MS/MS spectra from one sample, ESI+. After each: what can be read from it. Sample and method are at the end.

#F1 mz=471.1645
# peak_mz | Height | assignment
149.023 | 100 | C8H5O3+
189.055 | 27 | C11H9O3+
207.065 | 9 | C11H11O4+
247.096 | 3 | 
355.082 | 11 | C19H15O7+
Assignment: Tentative composition C25H27O9+. Estimated probability 0.67. Elutes at 964 s.

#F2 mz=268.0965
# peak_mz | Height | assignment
167.994 | 1 | 
212.107 | 11 | C14H14NO+ (loss of C2O2)
222.041 | 3 | 
225.095 | 1 | 
226.097 | 1 | 
236.107 | 1 | 
240.102 | 2 | C15H14NO2+ (loss of CO)
250.035 | 1 | 
268.097 | 100 | C16H14NO3+ (precursor)
Assignment: Ion formula C16H14NO3+; adduct and structure open. Likely class: Coumarins and derivatives. Estimated probability 0.94. Elutes at 961 s.
Structure candidates for C16H15NO4 [M+H-H2O]+, most likely first: 0.30 Coumarin 343, O=C(O)c1cc2cc3c4c(c2oc1=O)CCCN4CCC3; 0.70 something else

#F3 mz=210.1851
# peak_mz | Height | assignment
83.085 | 12 | C6H11+
128.107 | 69 | C7H14NO+ (loss of C6H10)
210.185 | 100 | C13H24NO+ (precursor)
Assignment: C13H24NO+; most likely C13H23NO as [M+H]+. No structure assigned. Estimated probability 0.97. Elutes at 974 s.
Structure candidates for C13H23NO [M+H]+, most likely first: 0.40 N,N-dicyclohexylformamide, O=CN(C1CCCCC1)C1CCCCC1; 0.07 N-cyclohexylcyclohexanecarboxamide, O=C(NC1CCCCC1)C1CCCCC1; 0.53 something else

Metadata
Source given for the study: environmental samples
Acquired on: Q Exactive
Study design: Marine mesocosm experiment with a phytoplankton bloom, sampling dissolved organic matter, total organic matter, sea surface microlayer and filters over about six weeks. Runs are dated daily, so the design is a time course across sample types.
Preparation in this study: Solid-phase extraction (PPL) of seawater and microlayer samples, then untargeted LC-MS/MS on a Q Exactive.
This injection: setting: seaspray mesocosm; material: dissolved organic matter; extract: solid-phase extraction (PPL)
Dataset: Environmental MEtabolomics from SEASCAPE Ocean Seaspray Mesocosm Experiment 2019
